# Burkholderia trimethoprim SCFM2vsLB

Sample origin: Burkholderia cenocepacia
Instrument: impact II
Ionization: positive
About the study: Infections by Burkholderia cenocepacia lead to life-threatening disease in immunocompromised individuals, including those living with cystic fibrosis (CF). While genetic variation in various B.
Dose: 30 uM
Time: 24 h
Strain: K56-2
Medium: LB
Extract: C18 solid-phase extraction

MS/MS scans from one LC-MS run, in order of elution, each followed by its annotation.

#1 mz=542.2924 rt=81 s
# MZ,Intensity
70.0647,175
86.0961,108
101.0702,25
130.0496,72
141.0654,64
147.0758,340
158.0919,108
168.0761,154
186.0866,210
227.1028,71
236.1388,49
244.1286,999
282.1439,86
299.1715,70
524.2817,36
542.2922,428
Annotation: Ion C23H40N7O8+, likely [M+H]+ of C23H39N7O8; structure open. Class: Polypeptides. Estimated probability 1.00.
Possible structures for C23H39N7O8 [M+H]+ (probability): CC(C)CC(NC(=O)CNC(=O)C(N)CCC(N)=O)C(=O)N1CCCC1C(=O)NC(CCC(N)=O)C(=O)O (in silico) (0.10) | CCC(C)C(NC(=O)CNC(=O)C(N)CCC(N)=O)C(=O)N1CCCC1C(=O)NC(CCC(N)=O)C(=O)O (in silico) (0.03) | none of these (0.87)
Fragment ions: 70.0647 C4H8N+ | 86.0961 C5H12N+ | 130.0496 C5H8NO3+ | 141.0654 C6H9N2O2+ | 147.0758 C5H11N2O3+ | 158.0919 C6H12N3O2+ | 168.0761 C7H10N3O2+ | 186.0866 C7H12N3O3+ | 236.1388 C12H18N3O2+ | 244.1286 C10H18N3O4+ | 282.1439 C13H20N3O4+ | 299.1715 C13H23N4O4+ | 542.2922 C23H40N7O8+ (precursor)

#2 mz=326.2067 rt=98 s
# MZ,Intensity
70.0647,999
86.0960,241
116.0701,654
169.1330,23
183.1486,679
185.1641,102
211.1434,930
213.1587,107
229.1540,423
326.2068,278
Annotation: Ion C16H28N3O4+, likely [M+H]+ of C16H27N3O4; structure open. Class: Carboxylic acids and derivatives. Estimated probability 1.00.
Possible structures for C16H27N3O4 [M+H]+ (probability): Pro-Leu-Pro, CC(C)CC(NC(=O)C1CCCN1)C(=O)N1CCCC1C(=O)O (0.21) | Pro-Ile-Pro, CCC(C)C(NC(=O)C1CCCN1)C(=O)N1CCCC1C(=O)O (0.18) | none of these (0.61)
Fragment ions: 70.0647 C4H8N+ | 86.0960 C5H12N+ | 116.0701 C5H10NO2+ | 183.1486 C10H19N2O+ (C6H9NO3 lost) | 185.1641 C10H21N2O+ (C6H7NO3 lost) | 211.1434 C11H19N2O2+ (C5H9NO2 lost) | 213.1587 C11H21N2O2+ (C5H7NO2 lost) | 229.1540 C11H21N2O3+ (C5H7NO lost) | 326.2068 C16H28N3O4+ (precursor)

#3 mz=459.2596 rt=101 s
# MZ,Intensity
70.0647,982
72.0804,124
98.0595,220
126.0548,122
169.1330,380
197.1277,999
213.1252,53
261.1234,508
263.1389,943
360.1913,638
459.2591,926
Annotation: Ion C24H35N4O5+, likely [M+H]+ of C24H34N4O5; structure open. Class: Polypeptides. Estimated probability 0.98.
Possible structures for C24H34N4O5 [M+H]+ (probability): CC(C)C(N)C(=O)N1CCCC1C(=O)N1CCCC1C(=O)NC(Cc1ccccc1)C(=O)O (in silico) (0.22) | none of these (0.78)
Fragment ions: 70.0647 C4H8N+ | 72.0804 C4H10N+ | 98.0595 C5H8NO+ | 126.0548 C6H8NO2+ | 169.1330 C9H17N2O+ | 197.1277 C10H17N2O2+ | 261.1234 C14H17N2O3+ (C10H18N2O2 lost) | 263.1389 C14H19N2O3+ (C10H16N2O2 lost) | 360.1913 C19H26N3O4+ (C5H9NO lost) | 459.2591 C24H35N4O5+ (precursor)

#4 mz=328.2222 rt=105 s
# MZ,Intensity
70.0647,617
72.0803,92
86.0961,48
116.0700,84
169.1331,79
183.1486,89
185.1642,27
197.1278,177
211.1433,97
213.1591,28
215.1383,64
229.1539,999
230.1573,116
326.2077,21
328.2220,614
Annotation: Composition C16H30N3O4+; not identified further. Class: Carboxylic acids and derivatives. Possibly formed in the source. Estimated probability 1.00.
Fragment ions: 70.0647 C4H8N+ | 72.0803 C4H10N+ | 86.0961 C5H12N+ | 116.0700 C5H10NO2+ | 169.1331 C9H17N2O+ (C7H13NO3 lost) | 183.1486 C10H19N2O+ (C6H11NO3 lost) | 197.1278 C10H17N2O2+ (C6H13NO2 lost) | 211.1433 C11H19N2O2+ (C5H11NO2 lost) | 215.1383 C10H19N2O3+ (C6H11NO lost) | 229.1539 C11H21N2O3+ (C5H9NO lost) | 328.2220 C16H30N3O4+ (precursor)

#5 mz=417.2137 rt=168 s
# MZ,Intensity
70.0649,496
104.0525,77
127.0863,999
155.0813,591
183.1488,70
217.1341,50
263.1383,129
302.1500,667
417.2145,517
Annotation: Ion C21H29N4O5+, likely [M+H]+ of C21H28N4O5; structure open. Class: Polypeptides. Estimated probability 0.96.
Possible structures for C21H28N4O5 [M+H]+ (probability): NCC(=O)N1CCCC1C(=O)NC(Cc1ccccc1)C(=O)N1CCCC1C(=O)O (in silico) (0.21) | none of these (0.79)
Fragment ions: 70.0649 C4H8N+ | 127.0863 C6H11N2O+ | 155.0813 C7H11N2O2+ | 183.1488 C10H19N2O+ | 217.1341 C13H17N2O+ | 263.1383 C14H19N2O3+ (C7H10N2O2 lost) | 302.1500 C16H20N3O3+ (C5H9NO2 lost) | 417.2145 C21H29N4O5+ (precursor)

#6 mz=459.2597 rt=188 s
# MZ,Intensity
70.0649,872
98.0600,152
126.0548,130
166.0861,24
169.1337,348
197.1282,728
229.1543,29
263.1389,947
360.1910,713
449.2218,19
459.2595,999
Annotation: Ion C24H35N4O5+, likely [M+H]+ of C24H34N4O5; structure open. Class: Polypeptides. Estimated probability 0.99.
Possible structures for C24H34N4O5 [M+H]+ (probability): CC(C)C(N)C(=O)N1CCCC1C(=O)N1CCCC1C(=O)NC(Cc1ccccc1)C(=O)O (in silico) (0.22) | none of these (0.78)
Fragment ions: 70.0649 C4H8N+ | 98.0600 C5H8NO+ | 126.0548 C6H8NO2+ | 169.1337 C9H17N2O+ | 197.1282 C10H17N2O2+ | 263.1389 C14H19N2O3+ (C10H16N2O2 lost) | 360.1910 C19H26N3O4+ (C5H9NO lost) | 459.2595 C24H35N4O5+ (precursor)

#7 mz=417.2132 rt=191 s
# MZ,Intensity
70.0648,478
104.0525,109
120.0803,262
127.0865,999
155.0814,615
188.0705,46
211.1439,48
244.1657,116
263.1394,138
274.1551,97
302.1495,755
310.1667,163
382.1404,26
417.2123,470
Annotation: Ion C21H29N4O5+, likely [M+H]+ of C21H28N4O5; structure open. Class: Polypeptides. Estimated probability 0.97.
Possible structures for C21H28N4O5 [M+H]+ (probability): NCC(=O)N1CCCC1C(=O)NC(Cc1ccccc1)C(=O)N1CCCC1C(=O)O (in silico) (0.21) | none of these (0.79)
Fragment ions: 70.0648 C4H8N+ | 120.0803 C8H10N+ | 127.0865 C6H11N2O+ | 155.0814 C7H11N2O2+ | 188.0705 C11H10NO2+ | 211.1439 C11H19N2O2+ | 244.1657 C11H22N3O3+ (C10H7NO2 lost) | 263.1394 C14H19N2O3+ (C7H10N2O2 lost) | 274.1551 C15H20N3O2+ (C6H9NO3 lost) | 302.1495 C16H20N3O3+ (C5H9NO2 lost) | 310.1667 C19H22N2O2+• | 417.2123 C21H29N4O5+ (precursor)

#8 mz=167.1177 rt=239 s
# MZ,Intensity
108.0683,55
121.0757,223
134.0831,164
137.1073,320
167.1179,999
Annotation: Ion C9H15N2O+, likely [M+H]+ of C9H14N2O; structure open. Estimated probability 0.95.
Possible structures for C9H14N2O [M+H]+ (probability): CCc1cnc(CCO)c(C)n1 (in silico) (0.07) | Cc1ccnc(C(C)CO)c1N (in silico) (0.03) | none of these (0.90)
Fragment ions: 108.0683 C6H8N2+• | 121.0757 C7H9N2+ (C2H6O lost) | 134.0831 C8H10N2+• | 137.1073 C8H13N2+ (CH2O lost) | 167.1179 C9H15N2O+ (precursor)
